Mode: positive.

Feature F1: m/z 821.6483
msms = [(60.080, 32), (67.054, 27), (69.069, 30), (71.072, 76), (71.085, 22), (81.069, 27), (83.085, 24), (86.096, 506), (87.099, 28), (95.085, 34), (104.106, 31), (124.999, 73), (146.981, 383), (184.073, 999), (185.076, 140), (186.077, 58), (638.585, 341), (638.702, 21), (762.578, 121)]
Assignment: The ion is C46H91N2NaO6P+. RT = 932 s

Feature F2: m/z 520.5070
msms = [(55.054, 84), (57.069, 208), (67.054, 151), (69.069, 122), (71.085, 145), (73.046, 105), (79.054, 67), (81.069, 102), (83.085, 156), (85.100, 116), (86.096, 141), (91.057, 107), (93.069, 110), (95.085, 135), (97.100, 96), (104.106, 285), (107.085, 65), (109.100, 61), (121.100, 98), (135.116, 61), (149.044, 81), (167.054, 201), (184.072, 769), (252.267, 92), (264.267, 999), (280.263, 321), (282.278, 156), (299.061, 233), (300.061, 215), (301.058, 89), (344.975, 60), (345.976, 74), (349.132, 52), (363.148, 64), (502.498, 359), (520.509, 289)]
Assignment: Fragments are those of a ceramide. Mass fits Cer 18:1;O2/16:0, C34H67NO3, as [M+H-H2O]+. RT = 933 s

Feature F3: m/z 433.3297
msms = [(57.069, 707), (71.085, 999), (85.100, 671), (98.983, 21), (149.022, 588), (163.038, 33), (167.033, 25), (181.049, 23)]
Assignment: The ion is C27H45O4+. Likely class: Benzene and substituted derivatives. RT = 932 s

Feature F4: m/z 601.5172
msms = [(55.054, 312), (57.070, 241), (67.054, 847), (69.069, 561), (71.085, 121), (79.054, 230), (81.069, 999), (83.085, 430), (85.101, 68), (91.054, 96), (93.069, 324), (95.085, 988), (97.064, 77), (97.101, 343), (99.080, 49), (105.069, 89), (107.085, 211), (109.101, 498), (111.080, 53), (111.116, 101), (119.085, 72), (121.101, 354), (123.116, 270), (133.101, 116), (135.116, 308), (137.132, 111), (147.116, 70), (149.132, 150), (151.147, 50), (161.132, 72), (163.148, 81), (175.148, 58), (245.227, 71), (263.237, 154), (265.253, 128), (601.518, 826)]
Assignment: C39H69O4+; most likely C39H70O5 as [M+H-H2O]+. No structure assigned. Likely class: Glycerolipids. RT = 938 s

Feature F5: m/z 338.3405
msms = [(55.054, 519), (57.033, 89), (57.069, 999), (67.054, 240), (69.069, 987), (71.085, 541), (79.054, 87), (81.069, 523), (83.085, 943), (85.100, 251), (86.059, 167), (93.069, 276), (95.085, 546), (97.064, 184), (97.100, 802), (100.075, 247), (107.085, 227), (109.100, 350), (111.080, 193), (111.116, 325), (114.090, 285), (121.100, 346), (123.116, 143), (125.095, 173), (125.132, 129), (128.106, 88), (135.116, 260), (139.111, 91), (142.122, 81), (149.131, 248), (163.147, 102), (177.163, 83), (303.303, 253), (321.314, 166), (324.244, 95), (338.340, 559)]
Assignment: [M+H]+ of FA 22:1 amide, C22H43NO; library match, given at the level the spectrum supports. RT = 932 s

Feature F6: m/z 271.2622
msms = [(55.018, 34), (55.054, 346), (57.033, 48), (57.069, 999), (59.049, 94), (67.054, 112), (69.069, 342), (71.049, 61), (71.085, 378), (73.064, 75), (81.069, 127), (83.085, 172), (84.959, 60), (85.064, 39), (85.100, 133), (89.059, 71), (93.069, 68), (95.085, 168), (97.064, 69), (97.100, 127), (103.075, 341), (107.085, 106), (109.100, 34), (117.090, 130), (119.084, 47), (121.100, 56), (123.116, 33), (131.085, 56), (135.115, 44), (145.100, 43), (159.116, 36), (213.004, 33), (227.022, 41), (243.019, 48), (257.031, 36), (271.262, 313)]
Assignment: C17H35O2+; most likely C17H34O2 as [M+H]+. No structure assigned. Likely class: Fatty Acyls. RT = 935 s.
Possible structures for C17H34O2 [M+H]+ (probability): Methyl hexadecanoate, CCCCCCCCCCCCCCCC(=O)OC (37%); not listed (63%)

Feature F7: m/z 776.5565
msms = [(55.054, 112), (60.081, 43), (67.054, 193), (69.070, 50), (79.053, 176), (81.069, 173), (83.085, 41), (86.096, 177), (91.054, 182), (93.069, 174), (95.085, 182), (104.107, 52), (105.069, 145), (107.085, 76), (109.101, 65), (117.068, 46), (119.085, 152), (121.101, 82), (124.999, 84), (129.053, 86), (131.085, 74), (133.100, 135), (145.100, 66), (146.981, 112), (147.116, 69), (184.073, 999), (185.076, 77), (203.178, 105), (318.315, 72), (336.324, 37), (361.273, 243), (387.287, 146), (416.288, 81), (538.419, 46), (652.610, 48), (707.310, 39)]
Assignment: The ion is C45H79NO7P+. RT = 938 s

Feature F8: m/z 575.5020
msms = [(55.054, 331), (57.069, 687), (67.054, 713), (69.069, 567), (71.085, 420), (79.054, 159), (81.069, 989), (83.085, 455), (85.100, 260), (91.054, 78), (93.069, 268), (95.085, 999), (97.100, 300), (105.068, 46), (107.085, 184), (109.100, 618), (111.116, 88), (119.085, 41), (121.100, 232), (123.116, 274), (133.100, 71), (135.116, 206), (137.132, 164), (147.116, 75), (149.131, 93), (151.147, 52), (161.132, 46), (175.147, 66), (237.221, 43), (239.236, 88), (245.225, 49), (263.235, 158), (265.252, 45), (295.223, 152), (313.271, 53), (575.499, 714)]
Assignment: C37H67O4+; most likely C37H68O5 as [M+H-H2O]+. No structure assigned. RT = 939 s

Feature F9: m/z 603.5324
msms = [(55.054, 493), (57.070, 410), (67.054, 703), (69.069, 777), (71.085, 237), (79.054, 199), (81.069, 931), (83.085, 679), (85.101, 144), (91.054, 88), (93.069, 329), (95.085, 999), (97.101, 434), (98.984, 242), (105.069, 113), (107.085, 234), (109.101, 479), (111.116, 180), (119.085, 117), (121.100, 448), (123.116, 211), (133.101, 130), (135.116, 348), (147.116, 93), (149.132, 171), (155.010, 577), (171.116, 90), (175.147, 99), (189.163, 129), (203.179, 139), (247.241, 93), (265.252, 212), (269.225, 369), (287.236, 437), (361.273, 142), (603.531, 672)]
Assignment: C39H71O4+; most likely C39H72O5 as [M+H-H2O]+. No structure assigned. RT = 935 s

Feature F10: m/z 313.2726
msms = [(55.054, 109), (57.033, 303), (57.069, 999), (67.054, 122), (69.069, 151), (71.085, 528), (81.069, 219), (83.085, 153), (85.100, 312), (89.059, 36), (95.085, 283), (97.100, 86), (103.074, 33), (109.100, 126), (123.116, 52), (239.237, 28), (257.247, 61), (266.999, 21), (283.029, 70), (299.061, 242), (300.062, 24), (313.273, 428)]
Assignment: Fragments: 85.100 C6H13+, 71.085 C5H11+, 57.069 C4H9+, 57.033 C3H5O+. Lipid MG 16:0 (C19H38O4, [M+H-H2O]+); chains and positions are not fixed. RT = 932 s

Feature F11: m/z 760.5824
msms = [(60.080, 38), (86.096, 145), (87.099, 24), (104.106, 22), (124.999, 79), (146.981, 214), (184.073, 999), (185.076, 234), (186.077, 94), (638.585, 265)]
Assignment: Main product ions: 184.073 C5H15NO4P+, 124.999 C2H6O4P+, 86.096 C5H12N+. Lipid PC 34:1 (C42H82NO8P, [M+H]+); chains and positions are not fixed. RT = 938 s

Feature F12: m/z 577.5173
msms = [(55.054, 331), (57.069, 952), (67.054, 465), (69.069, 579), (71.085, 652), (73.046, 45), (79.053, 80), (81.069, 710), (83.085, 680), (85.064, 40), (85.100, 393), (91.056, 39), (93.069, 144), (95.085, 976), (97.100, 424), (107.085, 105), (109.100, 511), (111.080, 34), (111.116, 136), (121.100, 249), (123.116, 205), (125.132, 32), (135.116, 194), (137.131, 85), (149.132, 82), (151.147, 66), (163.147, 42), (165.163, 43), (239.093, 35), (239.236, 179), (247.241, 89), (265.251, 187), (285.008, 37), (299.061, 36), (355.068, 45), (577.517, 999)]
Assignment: Ion formula probably C37H69O4+. RT = 934 s

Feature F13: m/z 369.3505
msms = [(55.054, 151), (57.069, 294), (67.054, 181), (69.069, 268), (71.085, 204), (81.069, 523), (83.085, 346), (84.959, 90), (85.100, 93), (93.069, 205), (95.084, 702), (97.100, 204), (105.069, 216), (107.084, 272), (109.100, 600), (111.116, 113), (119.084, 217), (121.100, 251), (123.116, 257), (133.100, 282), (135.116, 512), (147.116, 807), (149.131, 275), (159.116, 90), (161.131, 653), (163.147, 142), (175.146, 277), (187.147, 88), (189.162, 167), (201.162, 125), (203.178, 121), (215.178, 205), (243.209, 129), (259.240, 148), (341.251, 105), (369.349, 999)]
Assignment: Main product ions: 161.131 C12H17+, 147.116 C11H15+, 135.116 C10H15+, 109.100 C8H13+, 95.084 C7H11+, 81.069 C6H9+. The ion is C27H45+. Likely class: Steroids and steroid derivatives. RT = 936 s

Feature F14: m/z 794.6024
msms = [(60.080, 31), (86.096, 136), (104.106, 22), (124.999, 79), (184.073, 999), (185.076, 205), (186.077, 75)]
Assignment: Main product ions: 184.073 C5H15NO4P+, 124.999 C2H6O4P+, 86.096 C5H12N+. ether phosphatidylcholine; PC O-38:5; C46H84NO7P; [M+H]+. RT = 936 s

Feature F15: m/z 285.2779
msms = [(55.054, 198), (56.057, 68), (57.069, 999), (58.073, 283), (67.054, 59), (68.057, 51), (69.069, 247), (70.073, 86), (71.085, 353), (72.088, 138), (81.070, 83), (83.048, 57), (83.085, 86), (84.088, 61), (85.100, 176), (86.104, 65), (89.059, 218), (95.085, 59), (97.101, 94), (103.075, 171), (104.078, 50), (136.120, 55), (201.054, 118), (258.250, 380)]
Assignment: C18H37O2+; most likely C18H36O2 as [M+H]+. No structure assigned. Likely class: Fatty Acyls. RT = 935 s

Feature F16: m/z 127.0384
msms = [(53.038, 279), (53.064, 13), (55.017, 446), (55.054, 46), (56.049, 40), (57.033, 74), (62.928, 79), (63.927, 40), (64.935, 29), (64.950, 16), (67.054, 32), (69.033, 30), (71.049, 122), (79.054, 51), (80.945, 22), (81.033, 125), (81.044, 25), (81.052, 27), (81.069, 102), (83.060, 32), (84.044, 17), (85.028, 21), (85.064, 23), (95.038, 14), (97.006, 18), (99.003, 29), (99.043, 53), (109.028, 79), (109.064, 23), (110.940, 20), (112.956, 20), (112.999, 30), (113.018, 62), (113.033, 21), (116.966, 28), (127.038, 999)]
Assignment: The ion is C6H7O3+. RT = 938 s

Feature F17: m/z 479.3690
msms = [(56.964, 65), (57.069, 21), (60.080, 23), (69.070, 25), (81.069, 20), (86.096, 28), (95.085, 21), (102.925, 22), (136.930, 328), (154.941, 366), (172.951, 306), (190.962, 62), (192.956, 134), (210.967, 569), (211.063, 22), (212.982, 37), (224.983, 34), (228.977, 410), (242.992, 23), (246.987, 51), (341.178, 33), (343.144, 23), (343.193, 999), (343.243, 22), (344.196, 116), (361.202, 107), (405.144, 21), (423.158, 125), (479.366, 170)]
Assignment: No annotation. RT = 933 s

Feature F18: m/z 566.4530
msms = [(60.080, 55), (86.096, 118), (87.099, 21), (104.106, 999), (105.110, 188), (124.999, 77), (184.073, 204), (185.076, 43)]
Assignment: Main product ions: 184.073 C5H15NO4P+, 104.106 C5H14NO+, 86.096 C5H12N+. The ion is C30H65NO6P+. Likely class: Glycerophospholipids. RT = 938 s

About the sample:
Organism or sample type: Homo sapiens
Instrument: Orbitrap Fusion Lumos
This injection: material: plasma (NIST RM 8231 suite); group: suite 1 material C; extract: cold ethanol protein precipitation; method: C18 HSS T3, positive mode
Study: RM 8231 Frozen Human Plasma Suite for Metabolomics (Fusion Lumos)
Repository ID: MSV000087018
